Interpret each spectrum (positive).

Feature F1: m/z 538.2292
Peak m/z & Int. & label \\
56.958 & 44 &  \\
71.049 & 40 & C4H7O+ \\
137.060 & 999 & C8H9O2+ \\
161.059 & 101 & C10H9O2+ \\
163.075 & 716 & C10H11O2+ \\
175.075 & 516 & C11H11O2+ \\
177.091 & 944 & C11H13O2+ \\
193.086 & 70 & C11H13O3+ \\
201.091 & 139 & C13H13O2+ \\
219.102 & 339 & C13H15O3+ \\
279.101 & 214 & C18H15O3+ \\
284.914 & 49 &  \\
285.112 & 207 & C17H17O4+ \\
293.116 & 61 & C19H17O3+ \\
299.128 & 263 & C18H19O4+ \\
309.115 & 63 &  \\
311.127 & 742 & C19H19O4+ \\
323.127 & 140 &  \\
325.144 & 378 & C20H21O4+ \\
329.139 & 273 & C19H21O5+ \\
336.122 & 169 & C17H20O7+• \\
341.138 & 79 & C20H21O5+ \\
What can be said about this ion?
Ion C26H36NO11+, likely [M+NH4]+ of C26H32O11; structure open. Likely class: 2-arylbenzofuran flavonoids. (p = 0.99). RT 289 s.
Possible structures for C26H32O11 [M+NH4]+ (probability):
  Dehydrodiconiferyl alcohol 4-O-beta-D-glucopyranoside, COc1cc(C2Oc3c(OC)cc(C=CCO)cc3C2CO)ccc1OC1OC(CO)C(O)C(O)C1O (19%)
  none of these (81%)

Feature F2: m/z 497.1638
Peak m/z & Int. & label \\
163.075 & 24 & C10H11O2+ \\
203.068 & 45 & C10H12NaO3+ \\
221.078 & 22 & C10H14NaO4+ \\
299.073 & 190 & C11H16NaO8+ \\
317.084 & 336 & C11H18NaO9+ \\
383.133 & 16 &  \\
453.171 & 22 &  \\
479.152 & 116 & C21H28NaO11+ \\
497.162 & 999 & C21H30NaO12+ (precursor) \\
What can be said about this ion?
Ion C21H30NaO12+, likely [M+Na]+ of C21H30O12; structure open. (p = 0.98). RT 292 s.

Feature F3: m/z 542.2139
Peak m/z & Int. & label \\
138.092 & 304 & C8H12NO+ \\
161.101 & 55 &  \\
166.086 & 999 & C9H12NO2+ \\
223.155 & 46 & C10H23O5+ \\
301.119 & 85 & C16H17N2O4+ \\
327.097 & 127 & C17H15N2O5+ \\
339.097 & 216 & C18H15N2O5+ \\
359.122 & 276 & C18H19N2O6+ \\
371.124 & 168 & C19H19N2O6+ \\
446.170 & 99 &  \\
464.181 & 319 & C25H26N3O6+ \\
492.177 & 524 & C26H26N3O7+ \\
506.193 & 68 & C27H28N3O7+ \\
524.116 & 51 &  \\
524.201 & 97 & C27H30N3O8+ \\
What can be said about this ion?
Ion C27H32N3O9+, likely [M+H]+ of C27H31N3O9; structure open. (p = 0.96). RT 284 s.

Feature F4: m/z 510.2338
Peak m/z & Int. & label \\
69.034 & 41 & C4H5O+ \\
82.903 & 44 &  \\
85.029 & 53 & C4H5O2+ \\
93.070 & 297 & C7H9+ \\
107.086 & 80 & C8H11+ \\
119.086 & 230 & C9H11+ \\
121.101 & 999 & C9H13+ \\
127.038 & 44 & C6H7O3+ \\
145.049 & 66 & C6H9O4+ \\
147.044 & 105 & C9H7O2+ \\
149.096 & 449 & C10H13O+ \\
167.106 & 444 & C10H15O2+ \\
195.140 & 55 &  \\
293.138 & 169 & C16H21O5+ \\
311.148 & 291 &  \\
336.165 & 120 & C14H26NO8+ \\
336.227 & 51 &  \\
492.226 & 68 &  \\
Annotation?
Ion C25H36NO10+, likely [M+NH4]+ of C25H32O10; structure open. (p = 0.96). RT 336 s.

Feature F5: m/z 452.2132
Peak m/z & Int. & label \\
67.055 & 105 & C5H7+ \\
81.034 & 84 & C5H5O+ \\
81.070 & 911 & C6H9+ \\
85.029 & 419 & C4H5O2+ \\
85.065 & 120 & C5H9O+ \\
91.055 & 140 & C7H7+ \\
93.070 & 999 & C7H9+ \\
95.086 & 530 & C7H11+ \\
97.029 & 223 & C5H5O2+ \\
105.019 & 799 & C3H5O4+ \\
105.070 & 145 & C8H9+ \\
107.086 & 292 & C8H11+ \\
109.029 & 175 & C6H5O2+ \\
109.102 & 151 & C8H13+ \\
127.039 & 607 & C6H7O3+ \\
135.117 & 951 & C10H15+ \\
137.133 & 471 & C10H17+ \\
145.050 & 485 & C6H9O4+ \\
213.039 & 82 & C9H9O6+ \\
231.050 & 384 & C9H11O7+ \\
249.060 & 96 & C9H13O8+ \\
336.156 & 226 & C18H24O6+• \\
Best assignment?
Ion C19H34NO11+, likely [M+NH4]+ of C19H30O11; structure open. (p = 0.98). RT 286 s.

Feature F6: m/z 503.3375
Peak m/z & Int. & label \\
99.081 & 373 & C6H11O+ \\
107.086 & 208 & C8H11+ \\
119.085 & 242 & C9H11+ \\
147.117 & 243 & C11H15+ \\
159.117 & 263 & C12H15+ \\
173.132 & 488 & C13H17+ \\
175.148 & 213 & C13H19+ \\
185.133 & 308 & C14H17+ \\
187.148 & 745 & C14H19+ \\
189.163 & 225 & C14H21+ \\
199.148 & 386 & C15H19+ \\
201.164 & 294 & C15H21+ \\
203.143 & 259 & C14H19O+ \\
205.159 & 350 & C14H21O+ \\
217.158 & 210 & C15H21O+ \\
391.300 & 276 &  \\
403.300 & 529 & C29H39O+ \\
409.313 & 221 &  \\
421.310 & 999 & C29H41O2+ \\
439.321 & 363 & C29H43O3+ \\
457.331 & 734 &  \\
467.317 & 487 & C30H43O4+ \\
Best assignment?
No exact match. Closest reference: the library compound, CC1CCC2(C(=O)O)CCC3(C)C(=CCC4C5(C)C(O)C(O)C(O)C(C)(C)C5CCC43C)C2C1(C)O ([M+H]+ 505.3524), shifted by -2.0157 (-H2). Likely C30H46O6, observed as [M+H]+. The scaffold is a hypothesis. RT 301 s.

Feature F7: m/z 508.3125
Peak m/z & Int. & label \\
81.070 & 74 & C6H9+ \\
95.086 & 51 & C7H11+ \\
107.086 & 84 & C8H11+ \\
119.086 & 50 & C9H11+ \\
121.101 & 57 & C9H13+ \\
133.101 & 93 & C10H13+ \\
145.101 & 51 & C11H13+ \\
149.096 & 92 & C10H13O+ \\
149.132 & 147 & C11H17+ \\
159.116 & 83 & C12H15+ \\
177.128 & 65 & C12H17O+ \\
189.112 & 67 & C9H17O4+ \\
195.138 & 720 & C12H19O2+ \\
213.148 & 590 & C12H21O3+ \\
235.168 & 99 & C15H23O2+ \\
257.190 & 102 & C18H25O+ \\
275.200 & 999 & C18H27O2+ \\
293.210 & 181 &  \\
336.094 & 63 &  \\
336.134 & 96 &  \\
345.096 & 337 &  \\
346.100 & 929 &  \\
Annotation?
Ion C24H46NO10+, likely [M+NH4]+ of C24H42O10; structure open. (p = 0.93). RT 324 s.

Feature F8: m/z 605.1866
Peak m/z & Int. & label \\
85.029 & 129 & C4H5O2+ \\
109.029 & 77 & C6H5O2+ \\
127.039 & 169 & C6H7O3+ \\
137.060 & 999 & C8H9O2+ \\
161.059 & 118 & C10H9O2+ \\
163.075 & 311 & C10H11O2+ \\
165.054 & 87 & C9H9O3+ \\
173.060 & 90 & C11H9O2+ \\
191.070 & 542 & C11H11O3+ \\
217.086 & 465 & C13H13O3+ \\
261.091 & 74 & C18H13O2+ \\
277.086 & 117 & C18H13O3+ \\
289.086 & 326 & C19H13O3+ \\
291.101 & 270 & C19H15O3+ \\
307.096 & 572 & C19H15O4+ \\
309.112 & 231 & C19H17O4+ \\
321.112 & 859 & C20H17O4+ \\
323.127 & 398 & C20H19O4+ \\
327.122 & 566 & C19H19O5+ \\
339.122 & 644 & C20H19O5+ \\
341.138 & 169 & C20H21O5+ \\
357.133 & 352 & C20H21O6+ \\
Which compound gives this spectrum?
Ion C29H33O14+, likely [M+H]+ of C29H32O14; structure open. (p = 0.83). RT 320 s.

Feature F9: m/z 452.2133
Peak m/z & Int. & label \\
123.117 & 89 & C9H15+ \\
127.039 & 45 & C6H7O3+ \\
169.122 & 999 & C10H17O2+ \\
187.133 & 82 & C10H19O3+ \\
259.180 & 118 &  \\
293.164 & 49 &  \\
Which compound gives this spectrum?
Ion C19H34NO11+, likely [M+NH4]+ of C19H30O11; structure open. (p = 0.90). RT 315 s.

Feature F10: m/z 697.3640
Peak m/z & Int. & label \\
123.117 & 135 & C9H15+ \\
169.122 & 999 & C10H17O2+ \\
187.133 & 176 & C10H19O3+ \\
336.153 & 44 &  \\
Which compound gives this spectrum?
The ion is C32H57O16+. Likely class: Fatty Acyls. (p = 0.95). RT 295 s.

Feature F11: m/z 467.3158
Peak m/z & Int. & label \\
95.086 & 181 & C7H11+ \\
99.081 & 292 & C6H11O+ \\
105.070 & 153 & C8H9+ \\
107.086 & 287 & C8H11+ \\
119.086 & 222 & C9H11+ \\
133.101 & 185 & C10H13+ \\
147.117 & 191 & C11H15+ \\
159.117 & 151 & C12H15+ \\
173.132 & 341 & C13H17+ \\
183.117 & 154 & C14H15+ \\
185.132 & 282 & C14H17+ \\
187.148 & 301 & C14H19+ \\
189.164 & 155 & C14H21+ \\
199.148 & 207 & C15H19+ \\
217.159 & 164 & C15H21O+ \\
251.179 & 150 & C19H23+ \\
281.190 & 140 & C20H25O+ \\
349.252 & 271 & C25H33O+ \\
403.300 & 356 & C29H39O+ \\
421.310 & 999 & C29H41O2+ \\
449.306 & 200 & C30H41O3+ \\
467.315 & 535 & C30H43O4+ (precursor) \\
What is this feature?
The ion is C30H43O4+. (p = 1.00) Co-elutes with F6, which gives this ion as a fragment: possibly formed in the source. RT 302 s.

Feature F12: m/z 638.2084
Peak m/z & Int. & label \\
82.916 & 65 &  \\
114.958 & 68 &  \\
137.060 & 632 & C8H9O2+ \\
151.040 & 64 & C8H7O3+ \\
163.075 & 225 & C10H11O2+ \\
189.054 & 84 & C11H9O3+ \\
207.065 & 64 & C11H11O4+ \\
215.069 & 633 & C13H11O3+ \\
233.080 & 999 & C13H13O4+ \\
265.087 & 71 & C17H13O3+ \\
297.113 & 128 & C18H17O4+ \\
307.097 & 78 & C19H15O4+ \\
325.106 & 412 & C19H17O5+ \\
336.070 & 100 & C15H14NO8+ \\
336.108 & 217 & C16H18NO7+ \\
336.163 & 65 &  \\
337.107 & 341 & C20H17O5+ \\
339.122 & 559 & C20H19O5+ \\
343.118 & 113 & C19H19O6+ \\
355.117 & 84 & C20H19O6+ \\
513.486 & 65 &  \\
568.033 & 61 &  \\
What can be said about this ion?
The ion is C29H36NO15+. (p = 0.97). RT 308 s.

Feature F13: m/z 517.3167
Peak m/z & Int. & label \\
187.148 & 55 & C14H19+ \\
190.233 & 29 &  \\
217.159 & 53 & C15H21O+ \\
224.917 & 33 &  \\
263.127 & 44 & C15H19O4+ \\
265.143 & 56 & C15H21O4+ \\
277.143 & 148 & C16H21O4+ \\
317.176 & 40 & C19H25O4+ \\
331.191 & 32 & C20H27O4+ \\
336.090 & 61 &  \\
336.131 & 99 &  \\
417.275 & 44 &  \\
435.289 & 61 & C29H39O3+ \\
444.927 & 39 &  \\
447.000 & 28 &  \\
451.283 & 48 & C29H39O4+ \\
453.300 & 89 & C29H41O4+ \\
463.284 & 76 & C30H39O4+ \\
471.312 & 139 & C29H43O5+ \\
481.296 & 137 & C30H41O5+ \\
499.304 & 498 & C30H43O6+ \\
517.316 & 999 & C30H45O7+ (precursor) \\
What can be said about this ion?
The ion is C30H45O7+. (p = 1.00). RT 326 s.

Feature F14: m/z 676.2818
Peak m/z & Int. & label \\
82.911 & 52 &  \\
137.060 & 204 & C8H9O2+ \\
137.096 & 71 & C9H13O+ \\
138.899 & 45 &  \\
151.075 & 92 & C9H11O2+ \\
163.075 & 544 & C10H11O2+ \\
181.086 & 999 & C10H13O3+ \\
199.096 & 102 & C10H15O4+ \\
217.966 & 44 &  \\
272.224 & 45 & C15H30NO3+ \\
287.911 & 43 &  \\
307.117 & 103 & C16H19O6+ \\
317.138 & 299 & C18H21O5+ \\
325.129 & 447 & C16H21O7+ \\
336.141 & 214 &  \\
343.139 & 245 & C16H23O8+ \\
425.511 & 48 &  \\
479.190 & 114 & C24H31O10+ \\
500.242 & 45 &  \\
What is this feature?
Ion C30H46NO16+, likely [M+NH4]+ of C30H42O16; structure open. Likely class: Prenol lipids. (p = 0.98). RT 270 s.

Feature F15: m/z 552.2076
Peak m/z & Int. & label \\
137.060 & 182 & C8H9O2+ \\
163.075 & 50 & C10H11O2+ \\
215.070 & 199 & C13H11O3+ \\
233.081 & 301 & C13H13O4+ \\
265.086 & 47 & C17H13O3+ \\
293.081 & 70 & C18H13O4+ \\
297.112 & 92 & C18H17O4+ \\
307.096 & 160 &  \\
325.107 & 999 & C19H17O5+ \\
337.107 & 41 &  \\
339.122 & 153 & C20H19O5+ \\
343.117 & 273 & C19H19O6+ \\
Identity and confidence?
Ion C26H34NO12+, likely [M+NH4]+ of C26H30O12; structure open. (p = 0.99). RT 296 s.

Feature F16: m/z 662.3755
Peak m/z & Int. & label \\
71.050 & 77 & C4H7O+ \\
82.918 & 52 &  \\
83.050 & 59 & C5H7O+ \\
85.029 & 165 & C4H5O2+ \\
111.045 & 56 & C6H7O2+ \\
129.055 & 396 & C6H9O3+ \\
147.065 & 75 & C6H11O4+ \\
221.154 & 40 & C14H21O2+ \\
255.211 & 233 & C19H27+ \\
273.222 & 82 & C19H29O+ \\
283.204 & 48 &  \\
300.682 & 44 &  \\
301.216 & 999 & C20H29O2+ \\
319.227 & 125 & C20H31O3+ \\
336.078 & 60 & C8H18NO13+ \\
336.122 & 172 & C20H18NO4+ \\
Which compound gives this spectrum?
Ion C32H56NO13+, likely [M+NH4]+ of C32H52O13; structure open. Likely class: Prenol lipids. (p = 0.96). RT 309 s.

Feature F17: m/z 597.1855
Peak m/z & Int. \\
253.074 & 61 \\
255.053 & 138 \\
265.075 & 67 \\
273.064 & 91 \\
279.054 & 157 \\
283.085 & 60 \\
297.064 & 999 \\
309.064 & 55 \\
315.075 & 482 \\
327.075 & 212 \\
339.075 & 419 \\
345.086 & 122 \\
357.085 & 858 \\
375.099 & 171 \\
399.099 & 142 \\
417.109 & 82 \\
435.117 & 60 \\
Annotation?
No confident match or formula. RT 259 s.

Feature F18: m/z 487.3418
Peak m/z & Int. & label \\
99.081 & 123 & C6H11O+ \\
107.086 & 102 & C8H11+ \\
119.086 & 104 & C9H11+ \\
121.101 & 113 & C9H13+ \\
147.117 & 159 & C11H15+ \\
159.117 & 109 & C12H15+ \\
161.132 & 139 & C12H17+ \\
173.133 & 98 & C13H17+ \\
187.148 & 310 & C14H19+ \\
189.164 & 96 & C14H21+ \\
199.148 & 128 & C15H19+ \\
201.164 & 244 & C15H21+ \\
205.159 & 265 & C14H21O+ \\
219.175 & 109 & C15H23O+ \\
271.205 & 104 & C19H27O+ \\
283.205 & 304 & C20H27O+ \\
351.268 & 101 & C25H35O+ \\
369.279 & 141 & C25H37O2+ \\
405.315 & 417 & C29H41O+ \\
423.326 & 575 & C29H43O2+ \\
441.336 & 999 & C29H45O3+ \\
451.321 & 277 & C30H43O3+ \\
Annotation?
The ion is C30H47O5+. (p = 1.00). RT 338 s.

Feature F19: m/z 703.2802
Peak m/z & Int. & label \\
135.080 & 44 & C9H11O+ \\
137.095 & 52 & C9H13O+ \\
163.075 & 721 & C10H11O2+ \\
181.086 & 999 & C10H13O3+ \\
199.096 & 142 & C10H15O4+ \\
307.118 & 114 & C16H19O6+ \\
323.112 & 276 & C16H19O7+ \\
325.128 & 498 & C16H21O7+ \\
343.138 & 152 & C16H23O8+ \\
487.194 & 54 &  \\
505.207 & 248 & C26H33O10+ \\
Best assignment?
Best ion formula, uncertain: C32H47O17+. Likely class: Prenol lipids. (p = 0.84). RT 251 s.

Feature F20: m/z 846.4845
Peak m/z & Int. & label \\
85.029 & 351 & C4H5O2+ \\
97.029 & 93 & C5H5O2+ \\
125.096 & 116 & C8H13O+ \\
127.039 & 144 & C6H7O3+ \\
145.049 & 303 & C6H9O4+ \\
149.132 & 66 & C11H17+ \\
163.060 & 69 & C6H11O5+ \\
175.148 & 67 & C13H19+ \\
177.164 & 85 & C13H21+ \\
187.148 & 122 & C14H19+ \\
201.164 & 247 & C15H21+ \\
203.143 & 66 & C14H19O+ \\
205.159 & 209 & C14H21O+ \\
219.174 & 108 & C15H23O+ \\
221.153 & 89 & C14H21O2+ \\
405.316 & 416 & C29H41O+ \\
411.287 & 110 &  \\
423.325 & 265 & C29H43O2+ \\
433.310 & 165 & C30H41O2+ \\
451.320 & 579 & C30H43O3+ \\
469.331 & 999 & C30H45O4+ \\
487.340 & 128 &  \\
Best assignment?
Ion C42H72NO16+, likely [M+NH4]+ of C42H68O16; structure open. Likely class: Prenol lipids. (p = 0.99). RT 299 s.

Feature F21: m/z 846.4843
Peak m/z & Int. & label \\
85.029 & 806 & C4H5O2+ \\
97.029 & 212 & C5H5O2+ \\
125.096 & 144 & C8H13O+ \\
127.039 & 347 & C6H7O3+ \\
145.049 & 697 & C6H9O4+ \\
163.060 & 203 & C6H11O5+ \\
173.133 & 187 & C13H17+ \\
175.148 & 123 & C13H19+ \\
187.148 & 361 & C14H19+ \\
199.148 & 163 & C15H19+ \\
201.163 & 342 & C15H21+ \\
203.179 & 119 & C15H23+ \\
205.158 & 659 & C14H21O+ \\
213.164 & 121 & C16H21+ \\
219.174 & 124 & C15H23O+ \\
405.315 & 676 & C29H41O+ \\
407.332 & 125 & C29H43O+ \\
423.326 & 403 & C29H43O2+ \\
433.309 & 261 & C30H41O2+ \\
441.336 & 157 & C29H45O3+ \\
451.320 & 748 & C30H43O3+ \\
469.331 & 999 & C30H45O4+ \\
Identity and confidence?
Ion C42H72NO16+, likely [M+NH4]+ of C42H68O16; structure open. Likely class: Prenol lipids. (p = 1.00). RT 273 s.

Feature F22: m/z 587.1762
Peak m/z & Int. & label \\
62.903 & 41 &  \\
137.060 & 466 & C8H9O2+ \\
281.882 & 56 &  \\
289.086 & 255 & C19H13O3+ \\
301.088 & 83 & C20H13O3+ \\
321.112 & 999 & C20H17O4+ \\
333.112 & 178 & C21H17O4+ \\
336.101 & 134 & C20H16O5+• \\
336.143 & 202 &  \\
349.107 & 166 & C21H17O5+ \\
360.101 & 54 &  \\
361.107 & 536 & C22H17O5+ \\
363.121 & 126 & C22H19O5+ \\
389.101 & 102 & C23H17O6+ \\
454.404 & 60 &  \\
What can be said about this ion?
The ion is C29H31O13+. This ion alone may not settle the call. (p = 0.91). RT 321 s.

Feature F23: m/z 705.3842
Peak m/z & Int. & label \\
85.029 & 75 & C4H5O2+ \\
87.008 & 63 & C3H3O3+ \\
93.070 & 69 & C7H9+ \\
105.019 & 104 & C3H5O4+ \\
127.039 & 143 & C6H7O3+ \\
184.073 & 70 &  \\
201.128 & 93 & C14H17O+ \\
203.143 & 427 & C14H19O+ \\
213.163 & 71 & C16H21+ \\
217.159 & 80 & C15H21O+ \\
229.159 & 66 & C16H21O+ \\
231.176 & 102 &  \\
236.756 & 65 &  \\
289.913 & 61 &  \\
296.196 & 61 &  \\
403.297 & 99 &  \\
421.309 & 900 & C29H41O2+ \\
439.317 & 335 &  \\
457.331 & 999 & C29H45O4+ \\
486.498 & 86 &  \\
635.888 & 65 &  \\
What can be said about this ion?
Ion C38H57O12+, likely [M+H]+ of C38H56O12; structure open. (p = 0.95). RT 406 s.

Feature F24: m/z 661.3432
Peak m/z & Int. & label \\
85.029 & 310 & C4H5O2+ \\
85.033 & 51 &  \\
111.044 & 41 & C6H7O2+ \\
129.055 & 165 & C6H9O3+ \\
147.065 & 79 & C6H11O4+ \\
190.042 & 40 &  \\
243.138 & 109 & C16H19O2+ \\
253.195 & 214 & C19H25+ \\
259.168 & 76 &  \\
261.185 & 112 & C17H25O2+ \\
271.205 & 619 & C19H27O+ \\
289.215 & 65 & C19H29O2+ \\
299.200 & 822 & C20H27O2+ \\
317.211 & 999 & C20H29O3+ \\
335.221 & 179 & C20H31O4+ \\
353.233 & 58 & C20H33O5+ \\
Best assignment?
The ion is C32H53O14+. Likely class: Prenol lipids. (p = 0.99). RT 292 s.

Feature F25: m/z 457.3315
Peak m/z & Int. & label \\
99.081 & 174 & C6H11O+ \\
107.086 & 183 & C8H11+ \\
119.086 & 145 & C9H11+ \\
133.101 & 143 & C10H13+ \\
147.117 & 278 & C11H15+ \\
151.111 & 254 & C10H15O+ \\
161.133 & 143 & C12H17+ \\
173.133 & 203 & C13H17+ \\
187.148 & 165 & C14H19+ \\
191.143 & 193 & C13H19O+ \\
201.163 & 163 & C15H21+ \\
203.143 & 235 & C14H19O+ \\
209.153 & 999 & C13H21O2+ \\
281.190 & 170 & C20H25O+ \\
317.210 & 317 & C20H29O3+ \\
349.252 & 151 &  \\
385.272 & 504 & C25H37O3+ \\
391.301 & 125 & C28H39O+ \\
403.300 & 194 & C29H39O+ \\
421.309 & 563 & C29H41O2+ \\
439.320 & 339 & C29H43O3+ \\
457.331 & 994 & C29H45O4+ (precursor) \\
What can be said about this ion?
The ion is C29H45O4+. (p = 1.00). RT 301 s.

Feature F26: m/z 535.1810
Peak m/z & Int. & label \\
85.029 & 80 & C4H5O2+ \\
137.060 & 999 & C8H9O2+ \\
161.060 & 70 & C10H9O2+ \\
163.075 & 385 & C10H11O2+ \\
189.054 & 105 & C11H9O3+ \\
201.054 & 68 &  \\
207.065 & 746 & C11H11O4+ \\
215.070 & 142 & C13H11O3+ \\
233.081 & 123 & C13H13O4+ \\
285.112 & 110 & C17H17O4+ \\
297.113 & 97 & C18H17O4+ \\
307.096 & 158 & C19H15O4+ \\
311.130 & 63 & C19H19O4+ \\
313.108 & 212 & C18H17O5+ \\
321.112 & 101 & C20H17O4+ \\
323.090 & 170 & C19H15O5+ \\
325.107 & 480 & C19H17O5+ \\
336.106 & 80 &  \\
337.107 & 131 & C20H17O5+ \\
339.121 & 282 & C20H19O5+ \\
343.117 & 107 & C19H19O6+ \\
355.116 & 464 & C20H19O6+ \\
Which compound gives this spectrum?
The ion is C26H31O12+. (p = 0.98). RT 293 s.

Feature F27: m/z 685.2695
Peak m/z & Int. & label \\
127.039 & 58 & C6H7O3+ \\
135.080 & 53 & C9H11O+ \\
137.096 & 80 & C9H13O+ \\
161.060 & 54 & C10H9O2+ \\
163.075 & 999 & C10H11O2+ \\
179.070 & 43 & C10H11O3+ \\
181.086 & 967 & C10H13O3+ \\
199.096 & 72 & C10H15O4+ \\
307.117 & 139 & C16H19O6+ \\
323.112 & 276 & C16H19O7+ \\
325.128 & 580 & C16H21O7+ \\
343.138 & 207 & C16H23O8+ \\
487.192 & 74 &  \\
505.206 & 246 & C26H33O10+ \\
Which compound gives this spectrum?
The ion is C32H45O16+. (p = 0.93). RT 251 s.

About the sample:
Organism or sample type: Nepeta x faassenii
MS platform: Orbitrap Fusion
Material: stem
Setting: botanical garden, adult live plants
Study: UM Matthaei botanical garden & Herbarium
Tags: Plant peptides
